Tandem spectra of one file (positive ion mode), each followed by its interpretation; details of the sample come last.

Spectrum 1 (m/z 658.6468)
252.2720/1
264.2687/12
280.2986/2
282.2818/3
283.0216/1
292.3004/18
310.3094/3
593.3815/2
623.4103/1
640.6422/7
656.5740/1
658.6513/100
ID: ceramide; Cer 44:2;O2; C44H85NO3; [M+H-H2O]+. Observed at 8.9 min.
Peaks: 264.2687 = C18H34N+ | 292.3004 = C20H38N+ | 310.3094 = C20H40NO+ | 640.6422 = C44H82NO+ loss of H2O | 658.6513 = precursor

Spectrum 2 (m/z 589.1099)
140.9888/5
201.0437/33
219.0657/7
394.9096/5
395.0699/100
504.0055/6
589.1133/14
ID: Unknown. Observed at 9.3 min.

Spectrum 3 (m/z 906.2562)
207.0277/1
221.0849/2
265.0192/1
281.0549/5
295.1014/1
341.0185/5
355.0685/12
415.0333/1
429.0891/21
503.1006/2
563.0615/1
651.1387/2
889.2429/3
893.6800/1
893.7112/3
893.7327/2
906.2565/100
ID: Unknown. Observed at 9.3 min.

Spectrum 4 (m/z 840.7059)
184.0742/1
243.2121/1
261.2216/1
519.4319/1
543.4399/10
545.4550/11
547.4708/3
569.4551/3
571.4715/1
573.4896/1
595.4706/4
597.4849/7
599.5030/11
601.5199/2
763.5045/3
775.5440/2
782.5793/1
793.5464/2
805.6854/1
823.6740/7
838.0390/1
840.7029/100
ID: Precursor ion composition C53H94NO6+; no structure assigned. Observed at 9.5 min.
Peaks: 243.2121 = C18H27+ | 261.2216 = C18H29O+ | 543.4399 = C35H59O4+ | 545.4550 = C35H61O4+ | 547.4708 = C35H63O4+ | 569.4551 = C37H61O4+ | 571.4715 = C37H63O4+ | 573.4896 = C37H65O4+ | 595.4706 = C39H63O4+ | 599.5030 = C39H67O4+ | 601.5199 = C39H69O4+ | 840.7029 = precursor

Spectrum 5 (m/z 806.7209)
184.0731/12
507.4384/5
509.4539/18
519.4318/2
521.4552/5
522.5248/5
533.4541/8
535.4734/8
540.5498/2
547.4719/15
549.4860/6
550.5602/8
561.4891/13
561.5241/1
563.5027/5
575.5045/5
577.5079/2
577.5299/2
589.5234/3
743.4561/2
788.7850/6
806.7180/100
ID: Precursor ion composition C50H96NO6+; no structure assigned. Observed at 10.0 min.
Peaks: 184.0731 = C9H12O4+• | 521.4552 = C33H61O4+ | 522.5248 = C34H68NO2+ | 535.4734 = C34H63O4+ | 540.5498 = C38H70N+ | 547.4719 = C35H63O4+ | 549.4860 = C35H65O4+ | 550.5602 = C36H72NO2+ | 561.4891 = C36H65O4+ | 561.5241 = C37H69O3+ | 563.5027 = C36H67O4+ | 575.5045 = C37H67O4+ | 589.5234 = C38H69O4+ | 806.7180 = precursor

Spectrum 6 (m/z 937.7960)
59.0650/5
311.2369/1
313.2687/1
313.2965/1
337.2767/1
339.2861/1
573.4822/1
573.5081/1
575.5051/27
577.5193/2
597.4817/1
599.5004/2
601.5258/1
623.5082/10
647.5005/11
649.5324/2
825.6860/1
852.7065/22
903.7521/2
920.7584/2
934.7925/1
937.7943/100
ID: Ion formula C59H105N2O6+; adduct and structure open. This ion alone may not settle the call. (p = 0.96). Observed at 10.1 min.
Peaks: 311.2369 = C22H31O+ | 575.5051 = C37H67O4+ | 597.4817 = C34H65N2O6+ | 599.5004 = C34H67N2O6+ | 623.5082 = C41H67O4+ | 647.5005 = C38H67N2O6+ | 649.5324 = C42H69N2O3+ | 852.7065 = C54H94NO6+ loss of C5H11N | 903.7521 = C58H99N2O5+ loss of CH6O | 937.7943 = precursor

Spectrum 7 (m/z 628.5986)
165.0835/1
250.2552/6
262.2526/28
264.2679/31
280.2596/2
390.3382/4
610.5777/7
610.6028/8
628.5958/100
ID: Level 3: Cer 42:3;O2 | C42H79NO3 | [M+H-H2O]+. Observed at 10.1 min.
Peaks: 250.2552 = C17H32N+ | 262.2526 = C18H32N+ | 264.2679 = C18H34N+ | 390.3382 = C25H44NO2+

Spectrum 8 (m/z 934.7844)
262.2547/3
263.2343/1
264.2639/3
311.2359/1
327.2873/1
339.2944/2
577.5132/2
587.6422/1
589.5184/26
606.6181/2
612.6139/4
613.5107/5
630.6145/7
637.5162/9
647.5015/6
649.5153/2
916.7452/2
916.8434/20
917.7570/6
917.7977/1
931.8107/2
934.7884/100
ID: Ion formula C60H104NO6+; adduct and structure open. (p = 0.99). Observed at 10.2 min.
Peaks: 262.2547 = C18H32N+ | 311.2359 = C22H31O+ | 589.5184 = C38H69O4+ | 606.6181 = C40H80NO2+ | 613.5107 = C39H67NO4+• | 630.6145 = C46H78+• | 647.5015 = C43H67O4+ | 917.7570 = C60H101O6+ loss of NH3 | 934.7884 = precursor

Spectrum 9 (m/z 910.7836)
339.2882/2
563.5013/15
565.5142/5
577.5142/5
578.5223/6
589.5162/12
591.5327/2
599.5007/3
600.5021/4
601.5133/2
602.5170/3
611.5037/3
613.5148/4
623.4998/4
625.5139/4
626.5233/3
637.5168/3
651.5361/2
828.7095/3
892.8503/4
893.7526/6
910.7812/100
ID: Level 4: C58H104NO6+. Observed at 10.3 min.
Peaks: 339.2882 = C21H39O3+ | 563.5013 = C36H67O4+ | 591.5327 = C38H71O4+ | 600.5021 = C38H66NO4+ | 602.5170 = C38H68NO4+ | 611.5037 = C40H67O4+ | 637.5168 = C42H69O4+ | 651.5361 = C43H71O4+ | 828.7095 = C52H94NO6+ loss of C6H10 | 910.7812 = precursor

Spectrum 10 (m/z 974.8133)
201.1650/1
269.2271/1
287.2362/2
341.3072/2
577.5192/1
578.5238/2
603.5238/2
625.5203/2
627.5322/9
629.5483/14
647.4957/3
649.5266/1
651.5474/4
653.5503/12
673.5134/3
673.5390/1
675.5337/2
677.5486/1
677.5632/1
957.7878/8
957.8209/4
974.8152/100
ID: Ion formula C63H108NO6+; adduct and structure open. Likely class: Glycerolipids. (p = 0.99). Observed at 10.4 min.
Peaks: 201.1650 = C15H21+ | 269.2271 = C20H29+ | 287.2362 = C20H31O+ | 341.3072 = C21H41O3+ | 577.5192 = C37H69O4+ | 603.5238 = C38H69NO4+• | 625.5203 = C41H69O4+ | 629.5483 = C41H73O4+ | 647.4957 = C42H65NO4+• | 651.5474 = C39H73NO6+• | 653.5503 = C43H73O4+ | 673.5390 = C42H73O6+ | 675.5337 = C45H71O4+ | 677.5486 = C45H73O4+ | 957.7878 = C63H105O6+ loss of NH3 | 957.8209 = C63H107NO5+• | 974.8152 = precursor

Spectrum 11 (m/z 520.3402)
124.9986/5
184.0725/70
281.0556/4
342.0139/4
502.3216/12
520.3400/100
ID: Ion formula C26H51NO7P+; adduct and structure open. Likely class: Glycerophospholipids. (p = 1.00). Observed at 10.5 min.
Peaks: 184.0725 = C9H12O4+• | 520.3400 = precursor

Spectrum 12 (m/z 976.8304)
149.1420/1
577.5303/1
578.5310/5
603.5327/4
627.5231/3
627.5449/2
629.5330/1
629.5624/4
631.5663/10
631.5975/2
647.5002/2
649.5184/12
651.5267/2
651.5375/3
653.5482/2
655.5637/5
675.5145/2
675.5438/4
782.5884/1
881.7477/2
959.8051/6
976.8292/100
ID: Ion formula C63H110NO6+; adduct and structure open. Likely class: Glycerolipids. (p = 1.00). Observed at 10.6 min.
Peaks: 578.5310 = C40H68NO+ | 603.5327 = C39H71O4+ | 627.5231 = C40H69NO4+• | 629.5330 = C44H69O2+ | 631.5663 = C41H75O4+ | 649.5184 = C43H69O4+ | 651.5267 = C42H69NO4+• | 651.5375 = C43H71O4+ | 653.5482 = C43H73O4+ | 655.5637 = C43H75O4+ | 675.5438 = C41H73NO6+• | 881.7477 = C56H99NO6+• | 959.8051 = C63H107O6+ loss of NH3 | 976.8292 = precursor

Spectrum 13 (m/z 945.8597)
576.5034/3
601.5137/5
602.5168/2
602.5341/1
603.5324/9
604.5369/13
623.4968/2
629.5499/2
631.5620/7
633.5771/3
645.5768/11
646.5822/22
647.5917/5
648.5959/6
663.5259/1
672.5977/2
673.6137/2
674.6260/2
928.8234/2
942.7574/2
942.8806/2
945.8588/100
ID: Ion formula C59H113N2O6+; adduct and structure open. This ion alone may not settle the call. (p = 0.96). Observed at 10.9 min.
Peaks: 576.5034 = C36H66NO4+ | 601.5137 = C34H69N2O6+ | 602.5341 = C35H72NO6+ | 631.5620 = C36H75N2O6+ | 633.5771 = C36H77N2O6+ | 645.5768 = C37H77N2O6+ | 646.5822 = C41H76NO4+ | 647.5917 = C37H79N2O6+ | 648.5959 = C41H78NO4+ | 672.5977 = C43H78NO4+ | 945.8588 = precursor

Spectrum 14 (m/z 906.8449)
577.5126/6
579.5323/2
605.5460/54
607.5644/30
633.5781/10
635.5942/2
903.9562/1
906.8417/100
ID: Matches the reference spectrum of TG 54:1: C57H108O6, ion [M+NH4]+. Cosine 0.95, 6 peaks. Observed at 11.1 min.
Peaks: 607.5644 = C39H75O4+ | 906.8417 = precursor

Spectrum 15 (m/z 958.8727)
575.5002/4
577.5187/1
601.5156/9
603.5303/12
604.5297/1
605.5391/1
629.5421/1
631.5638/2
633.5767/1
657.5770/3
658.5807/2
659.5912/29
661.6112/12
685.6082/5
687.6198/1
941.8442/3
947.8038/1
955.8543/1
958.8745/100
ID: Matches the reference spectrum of TG 58:3: C61H112O6, ion [M+NH4]+. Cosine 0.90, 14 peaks. Observed at 11.1 min.
Peaks: 577.5187 = C37H69O4+ | 631.5638 = C41H75O4+ | 661.6112 = C43H81O4+ | 958.8745 = precursor

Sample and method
Sample origin: Homo sapiens
Material: plasma
Method: QTOF positive mode
Project: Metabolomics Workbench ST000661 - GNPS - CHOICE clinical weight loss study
